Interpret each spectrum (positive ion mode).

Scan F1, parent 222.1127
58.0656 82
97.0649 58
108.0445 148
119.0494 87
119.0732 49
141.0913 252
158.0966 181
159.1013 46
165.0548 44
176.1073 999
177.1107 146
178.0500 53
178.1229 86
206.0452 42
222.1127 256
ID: C12H16NO3+; most likely C12H15NO3 as [M+H]+. No structure assigned. Elutes at 0.7 min.
Possible structures for C12H15NO3 [M+H]+ (probability): 2-(2-oxopropylamino)-3-phenylpropanoic acid, CC(=O)CNC(Cc1ccccc1)C(=O)O, p=0.10; 2-(cyclopropylamino)-3-(4-hydroxyphenyl)propanoic acid, O=C(O)C(Cc1ccc(O)cc1)NC1CC1, p=0.05; not listed, p=0.85
Annotated peaks: m/z 58.0656 C3H8N+; m/z 97.0649 C6H9O+; m/z 108.0445 C6H6NO+; m/z 119.0494 C8H7O+; m/z 141.0913 C8H13O2+ loss of C4H3NO; m/z 158.0966 C11H12N+ loss of CH2O2 + H2O; m/z 165.0548 C9H9O3+ loss of C3H7N; m/z 176.1073 C11H14NO+ loss of CH2O2; m/z 178.0500 C9H8NO3+ loss of C3H8; m/z 178.1229 C11H16NO+ loss of CO2; m/z 222.1127 C12H16NO3+ precursor

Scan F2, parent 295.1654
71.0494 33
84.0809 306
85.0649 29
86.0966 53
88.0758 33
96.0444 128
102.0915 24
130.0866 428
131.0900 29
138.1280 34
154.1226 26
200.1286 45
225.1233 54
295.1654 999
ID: Composition C15H23N2O4+; not identified further. Likely class: Carboxylic acids and derivatives. Elutes at 0.7 min.
Annotated peaks: m/z 71.0494 C4H7O+; m/z 84.0809 C5H10N+; m/z 85.0649 C5H9O+; m/z 86.0966 C5H12N+; m/z 88.0758 C4H10NO+; m/z 96.0444 C5H6NO+; m/z 102.0915 C5H12NO+; m/z 130.0866 C6H12NO2+; m/z 138.1280 C9H16N+; m/z 154.1226 C9H16NO+; m/z 200.1286 C10H18NO3+ loss of C5H5NO; m/z 225.1233 C11H17N2O3+ loss of C4H6O; m/z 295.1654 C15H23N2O4+ precursor

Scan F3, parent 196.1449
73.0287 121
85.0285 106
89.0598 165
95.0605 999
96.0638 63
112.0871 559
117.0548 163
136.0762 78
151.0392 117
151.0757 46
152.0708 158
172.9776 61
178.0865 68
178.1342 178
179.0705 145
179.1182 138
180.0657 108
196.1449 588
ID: C10H18N3O+; most likely C10H17N3O as [M+H]+. No structure assigned. Likely class: Fatty Acyls. Elutes at 0.8 min.
Annotated peaks: m/z 95.0605 C5H7N2+; m/z 112.0871 C5H10N3+ loss of C5H8O; m/z 136.0762 C8H10NO+ loss of C2H8N2; m/z 178.1342 C10H16N3+ loss of H2O; m/z 179.1182 C10H15N2O+ loss of NH3; m/z 196.1449 C10H18N3O+ precursor

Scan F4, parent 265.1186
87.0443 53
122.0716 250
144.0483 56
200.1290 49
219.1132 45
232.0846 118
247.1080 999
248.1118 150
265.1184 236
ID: C13H17N2O4+; most likely C13H16N2O4 as [M+H]+. No structure assigned. Elutes at 0.8 min.
Possible structures for C13H16N2O4 [M+H]+ (probability): COc1cc2c(cc1O)NC(O)C1CCCN1C2=O, p=0.19; Cc1c(CO)c2c(n1C)C(=O)C=C(NCCO)C2=O, p=0.05; not listed, p=0.76
Annotated peaks: m/z 87.0443 C4H7O2+; m/z 219.1132 C12H15N2O2+ loss of CH2O2; m/z 232.0846 C12H12N2O3+•; m/z 247.1080 C13H15N2O3+ loss of H2O; m/z 265.1184 C13H17N2O4+ precursor

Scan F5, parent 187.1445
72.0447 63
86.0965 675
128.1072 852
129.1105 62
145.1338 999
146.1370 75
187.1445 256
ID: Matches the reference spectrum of N-(5-acetamidopentyl)acetamide. Formula C9H18N2O2, ion [M+H]+, structure O=C(C)NCCCCCNC(C)=O. Compound class: Organic acids and derivatives / Carboxylic acids and derivatives. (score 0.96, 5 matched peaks). Elutes at 0.8 min.
Annotated peaks: m/z 72.0447 C3H6NO+; m/z 86.0965 C5H12N+; m/z 128.1072 C7H14NO+ from *CCCCCNC(C)=O; m/z 145.1338 C7H17N2O+ loss of C2H2O; m/z 187.1445 C9H19N2O2+ precursor

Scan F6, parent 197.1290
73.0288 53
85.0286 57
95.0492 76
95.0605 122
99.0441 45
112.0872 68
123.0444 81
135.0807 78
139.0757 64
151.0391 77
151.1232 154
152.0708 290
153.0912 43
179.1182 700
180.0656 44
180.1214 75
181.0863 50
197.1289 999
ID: Best ion formula, uncertain: C10H17N2O2+. Elutes at 0.8 min.
Annotated peaks: m/z 73.0288 C3H5O2+; m/z 85.0286 C4H5O2+; m/z 95.0492 C6H7O+; m/z 95.0605 C5H7N2+; m/z 99.0441 C5H7O2+ loss of C5H10N2; m/z 123.0444 C7H7O2+ loss of C3H10N2; m/z 135.0807 C9H11O+ loss of CH6N2O; m/z 139.0757 C8H11O2+ loss of C2H6N2; m/z 151.1232 C9H15N2+ loss of CH2O2; m/z 152.0708 C8H10NO2+ loss of C2H7N; m/z 153.0912 C9H13O2+ loss of CH4N2; m/z 179.1182 C10H15N2O+ loss of H2O; m/z 197.1289 C10H17N2O2+ precursor

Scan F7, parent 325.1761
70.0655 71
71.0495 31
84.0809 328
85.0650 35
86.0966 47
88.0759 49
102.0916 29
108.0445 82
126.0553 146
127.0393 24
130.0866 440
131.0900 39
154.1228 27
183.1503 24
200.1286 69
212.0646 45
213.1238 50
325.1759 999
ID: Best ion formula, uncertain: C16H25N2O5+. Elutes at 0.8 min.
Annotated peaks: m/z 70.0655 C4H8N+; m/z 71.0495 C4H7O+; m/z 84.0809 C5H10N+; m/z 85.0650 C5H9O+; m/z 86.0966 C5H12N+; m/z 88.0759 C4H10NO+; m/z 102.0916 C5H12NO+; m/z 108.0445 C6H6NO+; m/z 126.0553 C6H8NO2+; m/z 127.0393 C6H7O3+; m/z 130.0866 C6H12NO2+; m/z 154.1228 C9H16NO+; m/z 183.1503 C10H19N2O+; m/z 200.1286 C10H18NO3+; m/z 213.1238 C10H17N2O3+; m/z 325.1759 C16H25N2O5+ precursor

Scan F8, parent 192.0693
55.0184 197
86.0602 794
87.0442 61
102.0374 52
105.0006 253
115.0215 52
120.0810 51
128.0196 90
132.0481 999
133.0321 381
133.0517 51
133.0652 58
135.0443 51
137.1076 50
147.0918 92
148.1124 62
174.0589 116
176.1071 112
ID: Composition C7H14NO3S+; not identified further. Likely class: Carboxylic acids and derivatives. Elutes at 0.9 min.
Annotated peaks: m/z 55.0184 C3H3O+; m/z 86.0602 C4H8NO+; m/z 87.0442 C4H7O2+; m/z 102.0374 C4H8NS+ loss of C3H6O3; m/z 105.0006 C3H5O2S+ loss of C4H9NO; m/z 115.0215 C5H7OS+ loss of C2H7NO2; m/z 132.0481 C5H10NOS+ loss of C2H4O2; m/z 133.0321 C5H9O2S+ loss of C2H5NO; m/z 174.0589 C7H12NO2S+ loss of H2O

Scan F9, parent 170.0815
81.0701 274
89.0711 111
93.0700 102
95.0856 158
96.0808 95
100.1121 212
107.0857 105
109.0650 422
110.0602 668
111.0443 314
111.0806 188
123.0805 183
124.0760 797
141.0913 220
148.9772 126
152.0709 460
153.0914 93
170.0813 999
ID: Composition C8H12NO3+; not identified further. Elutes at 0.9 min.
Annotated peaks: m/z 81.0701 C6H9+ loss of C2H3NO3; m/z 93.0700 C7H9+ loss of CH3NO3; m/z 95.0856 C7H11+ loss of CHNO3; m/z 96.0808 C6H10N+ loss of C2H2O3; m/z 109.0650 C7H9O+ loss of CH3NO2; m/z 110.0602 C6H8NO+ loss of C2H4O2; m/z 111.0443 C6H7O2+ loss of C2H5NO; m/z 111.0806 C7H11O+ loss of CHNO2; m/z 124.0760 C7H10NO+ loss of CH2O2; m/z 152.0709 C8H10NO2+ loss of H2O; m/z 170.0813 C8H12NO3+ precursor

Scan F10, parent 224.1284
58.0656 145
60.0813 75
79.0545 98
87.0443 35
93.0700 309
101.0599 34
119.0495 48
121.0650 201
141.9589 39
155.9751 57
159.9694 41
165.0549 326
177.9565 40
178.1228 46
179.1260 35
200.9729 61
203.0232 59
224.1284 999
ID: Composition C12H18NO3+; not identified further. Elutes at 0.9 min.
Annotated peaks: m/z 58.0656 C3H8N+; m/z 60.0813 C3H10N+; m/z 79.0545 C6H7+; m/z 87.0443 C4H7O2+; m/z 93.0700 C7H9+; m/z 101.0599 C5H9O2+; m/z 119.0495 C8H7O+; m/z 121.0650 C8H9O+; m/z 165.0549 C9H9O3+ loss of C3H9N; m/z 178.1228 C11H16NO+ loss of CH2O2; m/z 224.1284 C12H18NO3+ precursor

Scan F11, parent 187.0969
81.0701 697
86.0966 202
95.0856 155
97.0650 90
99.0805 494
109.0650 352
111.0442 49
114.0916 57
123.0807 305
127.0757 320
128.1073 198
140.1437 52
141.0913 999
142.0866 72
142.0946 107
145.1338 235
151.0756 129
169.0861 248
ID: Formula only (level 4): ion C9H15O4+; adduct uncertain. Elutes at 0.9 min.
Annotated peaks: m/z 81.0701 C6H9+; m/z 95.0856 C7H11+ loss of C2H4O4; m/z 97.0650 C6H9O+ loss of C3H6O3; m/z 99.0805 C6H11O+ loss of C3H4O3; m/z 109.0650 C7H9O+ loss of C2H6O3; m/z 111.0442 C6H7O2+ loss of C3H8O2; m/z 123.0807 C8H11O+ loss of CH2O2 + H2O; m/z 127.0757 C7H11O2+ loss of C2H4O2; m/z 141.0913 C8H13O2+ loss of CH2O2; m/z 151.0756 C9H11O2+ loss of 2 H2O; m/z 169.0861 C9H13O3+ loss of H2O

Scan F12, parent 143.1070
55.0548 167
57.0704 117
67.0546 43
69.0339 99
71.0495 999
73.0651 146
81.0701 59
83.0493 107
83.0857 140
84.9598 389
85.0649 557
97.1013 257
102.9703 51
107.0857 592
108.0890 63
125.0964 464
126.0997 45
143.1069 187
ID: Composition C8H15O2+; not identified further. Elutes at 0.9 min.
Annotated peaks: m/z 55.0548 C4H7+ loss of C4H8O2; m/z 57.0704 C4H9+ loss of C4H6O2; m/z 67.0546 C5H7+ loss of C3H8O2; m/z 69.0339 C4H5O+ loss of C4H10O; m/z 71.0495 C4H7O+ loss of C4H8O; m/z 73.0651 C4H9O+ loss of C4H6O; m/z 81.0701 C6H9+ loss of C2H6O2; m/z 83.0493 C5H7O+ loss of C3H8O; m/z 83.0857 C6H11+ loss of C2H4O2; m/z 85.0649 C5H9O+ loss of C3H6O; m/z 97.1013 C7H13+ loss of CH2O2; m/z 107.0857 C8H11+ loss of 2 H2O; m/z 125.0964 C8H13O+ loss of H2O; m/z 143.1069 C8H15O2+ precursor

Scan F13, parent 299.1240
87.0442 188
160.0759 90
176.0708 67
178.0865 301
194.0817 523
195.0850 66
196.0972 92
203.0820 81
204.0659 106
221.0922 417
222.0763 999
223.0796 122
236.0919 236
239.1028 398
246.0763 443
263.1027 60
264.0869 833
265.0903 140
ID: Composition C13H19N2O6+; not identified further. Elutes at 1.0 min.
Annotated peaks: m/z 87.0442 C4H7O2+; m/z 160.0759 C10H10NO+; m/z 176.0708 C10H10NO2+; m/z 178.0865 C10H12NO2+; m/z 194.0817 C10H12NO3+; m/z 196.0972 C10H14NO3+; m/z 203.0820 C11H11N2O2+ loss of C2H8O4; m/z 204.0659 C11H10NO3+ loss of C2H9NO3; m/z 221.0922 C11H13N2O3+ loss of C2H6O3; m/z 222.0763 C11H12NO4+ loss of C2H7NO2; m/z 236.0919 C12H14NO4+ loss of CH5NO2; m/z 239.1028 C11H15N2O4+ loss of C2H4O2; m/z 246.0763 C13H12NO4+ loss of 2 H2O + NH3; m/z 263.1027 C13H15N2O4+ loss of 2 H2O; m/z 264.0869 C13H14NO5+ loss of H2O + NH3

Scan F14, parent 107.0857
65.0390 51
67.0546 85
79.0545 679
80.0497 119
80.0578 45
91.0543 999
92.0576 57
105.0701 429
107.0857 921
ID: Composition C8H11+; not identified further. Elutes at 1.0 min.
Possible structures for C8H12O [M+H-H2O]+ (probability): 2,5-dimethylcyclohexa-2,4-dien-1-ol, CC1=CC=C(C)C(O)C1, p=0.07; 1,5-dimethylcyclohexa-2,4-dien-1-ol, CC1=CC=CC(C)(O)C1, p=0.06; 1,4-dimethylcyclohexa-2,4-dien-1-ol, CC1=CCC(C)(O)C=C1, p=0.05; not listed, p=0.82
Annotated peaks: m/z 65.0390 C5H5+ loss of C3H6; m/z 67.0546 C5H7+ loss of C3H4; m/z 79.0545 C6H7+ loss of C2H4; m/z 91.0543 C7H7+ loss of CH4; m/z 107.0857 C8H11+ precursor

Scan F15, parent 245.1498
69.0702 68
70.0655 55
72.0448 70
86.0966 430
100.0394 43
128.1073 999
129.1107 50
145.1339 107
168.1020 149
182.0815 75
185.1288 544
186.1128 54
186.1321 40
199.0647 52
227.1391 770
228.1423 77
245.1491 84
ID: C11H21N2O4+; most likely C11H20N2O4 as [M+H]+. No structure assigned. Likely class: Fatty Acyls. Elutes at 1.0 min.
Possible structures for C11H20N2O4 [M+H]+ (probability): CC(=O)NCCCCCNC(=O)CCC(=O)O (in silico), p=0.22; not listed, p=0.78
Annotated peaks: m/z 69.0702 C5H9+; m/z 70.0655 C4H8N+; m/z 72.0448 C3H6NO+; m/z 86.0966 C5H12N+; m/z 100.0394 C4H6NO2+; m/z 128.1073 C7H14NO+; m/z 145.1339 C7H17N2O+; m/z 168.1020 C9H14NO2+ loss of C2H7NO2; m/z 182.0815 C9H12NO3+ loss of C2H9NO; m/z 185.1288 C9H17N2O2+ loss of C2H4O2; m/z 186.1128 C9H16NO3+ loss of C2H5NO; m/z 227.1391 C11H19N2O3+ loss of H2O; m/z 245.1491 C11H21N2O4+ precursor

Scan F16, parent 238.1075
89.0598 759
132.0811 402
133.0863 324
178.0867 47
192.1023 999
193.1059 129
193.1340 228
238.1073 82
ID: C12H16NO4+; most likely C12H15NO4 as [M+H]+. No structure assigned. Likely class: Carboxylic acids and derivatives. Elutes at 1.0 min.
Possible structures for C12H15NO4 [M+H]+ (probability): 2-[(2-methoxyacetyl)amino]-3-phenylpropanoic acid, COCC(=O)NC(Cc1ccccc1)C(=O)O, p=0.30; 2-(2-carboxyethylamino)-3-phenylpropanoic acid, O=C(O)CCNC(Cc1ccccc1)C(=O)O (in silico), p=0.03; not listed, p=0.67
Annotated peaks: m/z 89.0598 C4H9O2+; m/z 132.0811 C9H10N+; m/z 133.0863 C6H13O3+; m/z 178.0867 C10H12NO2+ loss of C2H4O2; m/z 192.1023 C11H14NO2+ loss of CH2O2; m/z 238.1073 C12H16NO4+ precursor

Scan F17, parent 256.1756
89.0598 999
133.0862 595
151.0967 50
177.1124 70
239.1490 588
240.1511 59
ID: pentaethylene glycol, OCCOCCOCCOCCOCCO; C10H22O6, [M+NH4]+. No standard was run. Likely class: Organooxygen compounds. Elutes at 1.0 min.
Possible structures for C10H22O6 [M+NH4]+ (probability): pentaethylene glycol, OCCOCCOCCOCCOCCO, p=0.91; not listed, p=0.09
Annotated peaks: m/z 89.0598 C4H9O2+ from *CCOCCO; m/z 133.0862 C6H13O3+ from *CCOCCOCCO; m/z 151.0967 C6H15O4+ from *OCCOCCOCCO; m/z 177.1124 C8H17O4+ from *CCOCCOCCOCCO; m/z 239.1490 C10H23O6+ loss of NH3

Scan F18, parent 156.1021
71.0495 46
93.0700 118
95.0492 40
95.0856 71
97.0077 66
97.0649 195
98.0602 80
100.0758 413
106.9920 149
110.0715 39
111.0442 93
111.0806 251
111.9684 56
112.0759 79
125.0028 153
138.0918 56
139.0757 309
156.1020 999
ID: Composition C8H14NO2+; not identified further. Elutes at 1.0 min.
Annotated peaks: m/z 71.0495 C4H7O+ loss of C4H7NO; m/z 93.0700 C7H9+ loss of CH5NO2; m/z 95.0492 C6H7O+ loss of C2H7NO; m/z 95.0856 C7H11+ loss of CH3NO2; m/z 97.0649 C6H9O+ loss of C2H5NO; m/z 98.0602 C5H8NO+ loss of C3H6O; m/z 100.0758 C5H10NO+ loss of C3H4O; m/z 111.0442 C6H7O2+ loss of C2H7N; m/z 111.0806 C7H11O+ loss of CH3NO; m/z 112.0759 C6H10NO+ loss of C2H4O; m/z 138.0918 C8H12NO+ loss of H2O; m/z 139.0757 C8H11O2+ loss of NH3; m/z 156.1020 C8H14NO2+ precursor

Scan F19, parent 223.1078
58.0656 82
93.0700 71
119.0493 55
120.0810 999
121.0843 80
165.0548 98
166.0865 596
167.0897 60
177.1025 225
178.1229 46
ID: [M+H]+, C11H14N2O3, NCC(=O)NC(Cc1ccccc1)C(=O)O, Glycyl-L-phenylalanine [level 2]. Compound class: Organic acids and derivatives > Carboxylic acids and derivatives. Elutes at 1.0 min.
Annotated peaks: m/z 58.0656 C3H8N+; m/z 93.0700 C7H9+ from *Cc1ccccc1; m/z 119.0493 C8H7O+; m/z 120.0810 C8H10N+ phenylalanine immonium; m/z 165.0548 C9H9O3+ loss of C2H6N2; m/z 166.0865 C9H12NO2+ from *NC(Cc1ccccc1)C(=O)O; m/z 177.1025 C10H13N2O+ loss of CH2O2

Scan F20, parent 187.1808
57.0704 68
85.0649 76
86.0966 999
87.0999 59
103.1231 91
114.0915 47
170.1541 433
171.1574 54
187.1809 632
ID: Composition C10H23N2O+; not identified further. Elutes at 1.0 min.
Annotated peaks: m/z 57.0704 C4H9+; m/z 85.0649 C5H9O+; m/z 86.0966 C5H12N+; m/z 103.1231 C5H15N2+ loss of C5H8O; m/z 114.0915 C6H12NO+ loss of C4H11N; m/z 170.1541 C10H20NO+ loss of NH3; m/z 187.1809 C10H23N2O+ precursor

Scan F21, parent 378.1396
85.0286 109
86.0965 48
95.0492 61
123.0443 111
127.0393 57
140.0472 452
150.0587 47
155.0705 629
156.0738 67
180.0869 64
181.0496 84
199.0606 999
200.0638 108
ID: [M+NH4]+ of C15H20O10: Glucosyringic acid, COc1cc(C(=O)O)cc(OC)c1OC1OC(CO)C(O)C(O)C1O, or an isomer much like it. Likely class: Tannins. Elutes at 1.0 min.
Possible structures for C15H20O10 [M+NH4]+ (probability): Glucosyringic acid, COc1cc(C(=O)O)cc(OC)c1OC1OC(CO)C(O)C(O)C1O, p=0.40; Benzoic acid + 1O, 2MeO, O-Hex, COc1cc(C(=O)OC2OC(CO)C(O)C(O)C2O)cc(OC)c1O, p=0.12; not listed, p=0.48
Annotated peaks: m/z 85.0286 C4H5O2+; m/z 95.0492 C6H7O+; m/z 123.0443 C7H7O2+; m/z 127.0393 C6H7O3+; m/z 140.0472 C7H8O3+•; m/z 155.0705 C8H11O3+; m/z 180.0869 C6H14NO5+; m/z 181.0496 C9H9O4+; m/z 199.0606 C9H11O5+

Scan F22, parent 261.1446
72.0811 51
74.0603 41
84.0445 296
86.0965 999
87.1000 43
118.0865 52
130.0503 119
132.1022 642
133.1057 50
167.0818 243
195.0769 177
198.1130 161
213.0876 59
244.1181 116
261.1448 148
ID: C11H20N2O5, [M+H]+: gamma-Glutamylleucine or an isomer (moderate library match). C(C(C)C)C(N=C(O)CCC(N)C(=O)O)C(=O)O. Compound class: Organic acids and derivatives > Carboxylic acids and derivatives. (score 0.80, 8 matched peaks). Elutes at 1.1 min.
Annotated peaks: m/z 84.0445 C4H6NO+; m/z 86.0965 C5H12N+; m/z 130.0503 C5H8NO3+; m/z 132.1022 C6H14NO2+; m/z 198.1130 C10H16NO3+ loss of CH5NO2; m/z 244.1181 C11H18NO5+ loss of NH3; m/z 261.1448 C11H21N2O5+ precursor

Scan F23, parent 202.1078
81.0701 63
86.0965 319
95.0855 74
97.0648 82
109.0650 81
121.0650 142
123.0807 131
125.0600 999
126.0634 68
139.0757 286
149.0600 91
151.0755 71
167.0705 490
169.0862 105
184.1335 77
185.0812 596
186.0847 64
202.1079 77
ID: Composition C9H16NO4+; not identified further. Elutes at 1.1 min.
Annotated peaks: m/z 81.0701 C6H9+; m/z 95.0855 C7H11+; m/z 97.0648 C6H9O+; m/z 109.0650 C7H9O+ loss of C2H7NO3; m/z 121.0650 C8H9O+ loss of CH7NO3; m/z 123.0807 C8H11O+ loss of CH5NO3; m/z 125.0600 C7H9O2+ loss of C2H7NO2; m/z 139.0757 C8H11O2+ loss of CH5NO2; m/z 149.0600 C9H9O2+ loss of 2 H2O + NH3; m/z 167.0705 C9H11O3+ loss of H2O + NH3; m/z 185.0812 C9H13O4+ loss of NH3; m/z 202.1079 C9H16NO4+ precursor

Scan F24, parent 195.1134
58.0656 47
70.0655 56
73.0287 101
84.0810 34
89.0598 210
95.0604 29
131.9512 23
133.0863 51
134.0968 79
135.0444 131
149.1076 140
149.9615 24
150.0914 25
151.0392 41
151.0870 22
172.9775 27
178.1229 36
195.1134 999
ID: Composition C10H15N2O2+; not identified further. Elutes at 1.1 min.
Annotated peaks: m/z 58.0656 C3H8N+; m/z 70.0655 C4H8N+; m/z 73.0287 C3H5O2+; m/z 84.0810 C5H10N+; m/z 95.0604 C5H7N2+; m/z 134.0968 C9H12N+ loss of CH3NO2; m/z 135.0444 C8H7O2+ loss of C2H8N2; m/z 149.1076 C9H13N2+ loss of CH2O2; m/z 150.0914 C9H12NO+ loss of CH3NO; m/z 151.0870 C8H11N2O+ loss of C2H4O; m/z 195.1134 C10H15N2O2+ precursor

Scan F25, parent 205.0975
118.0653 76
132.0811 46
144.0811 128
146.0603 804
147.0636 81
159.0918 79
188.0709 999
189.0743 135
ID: [M+H]+ of Tryptophan (C11H12N2O2); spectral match. NC(Cc1c[nH]c2ccccc12)C(=O)O The isomer O=C(O)CNCc1c[nH]c2ccccc12 fits about as well. Belongs to Organoheterocyclic compounds > Indoles and derivatives. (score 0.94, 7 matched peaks). Elutes at 1.1 min.
Annotated peaks: m/z 118.0653 C8H8N+ loss of C3H5NO2; m/z 132.0811 C9H10N+ loss of C2H3NO2; m/z 144.0811 C10H10N+ loss of CH3NO2; m/z 146.0603 C9H8NO+ loss of C2H5NO; m/z 159.0918 C10H11N2+ loss of CH2O2; m/z 188.0709 C11H10NO2+ loss of NH3

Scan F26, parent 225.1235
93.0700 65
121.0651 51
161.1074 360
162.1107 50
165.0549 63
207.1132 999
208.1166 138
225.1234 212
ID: C11H17N2O3+; most likely C11H16N2O3 as [M+H]+. No structure assigned. Elutes at 1.1 min.
Annotated peaks: m/z 93.0700 C7H9+; m/z 121.0651 C8H9O+; m/z 161.1074 C10H13N2+ loss of CH2O2 + H2O; m/z 165.0549 C9H9O3+ loss of C2H8N2; m/z 207.1132 C11H15N2O2+ loss of H2O; m/z 225.1234 C11H17N2O3+ precursor

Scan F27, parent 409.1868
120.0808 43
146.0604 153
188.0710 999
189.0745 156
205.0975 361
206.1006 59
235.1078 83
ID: Composition C22H25N4O4+; not identified further. Likely class: Indoles and derivatives. Elutes at 1.2 min.
Possible structures for C11H12N2O2 [2M+H]+ (probability): Tryptophan, NC(Cc1c[nH]c2ccccc12)C(=O)O, p=0.30; not listed, p=0.70
Annotated peaks: m/z 120.0808 C8H10N+; m/z 146.0604 C9H8NO+; m/z 188.0710 C11H10NO2+; m/z 205.0975 C11H13N2O2+; m/z 235.1078 C12H15N2O3+

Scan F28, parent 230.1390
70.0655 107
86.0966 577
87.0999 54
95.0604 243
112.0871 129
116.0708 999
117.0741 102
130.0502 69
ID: Composition C11H20NO4+; not identified further. Likely class: Carboxylic acids and derivatives. Elutes at 1.2 min.
Annotated peaks: m/z 70.0655 C4H8N+; m/z 86.0966 C5H12N+; m/z 116.0708 C5H10NO2+; m/z 130.0502 C5H8NO3+

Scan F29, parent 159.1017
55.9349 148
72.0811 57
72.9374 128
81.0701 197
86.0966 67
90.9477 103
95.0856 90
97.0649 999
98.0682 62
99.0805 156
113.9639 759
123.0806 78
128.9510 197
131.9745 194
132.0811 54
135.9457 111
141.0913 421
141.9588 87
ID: C8H15O3+; most likely C8H14O3 as [M+H]+. No structure assigned. Elutes at 1.2 min.
Annotated peaks: m/z 81.0701 C6H9+ loss of C2H6O3; m/z 95.0856 C7H11+ loss of CH2O2 + H2O; m/z 97.0649 C6H9O+ loss of C2H6O2; m/z 99.0805 C6H11O+ loss of C2H4O2; m/z 123.0806 C8H11O+ loss of 2 H2O; m/z 141.0913 C8H13O2+ loss of H2O

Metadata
Species: Homo sapiens
MS platform: Q Exactive
Study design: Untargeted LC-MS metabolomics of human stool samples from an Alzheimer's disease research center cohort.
Material: stool
Data set: U19 Stanford ADRC Samples
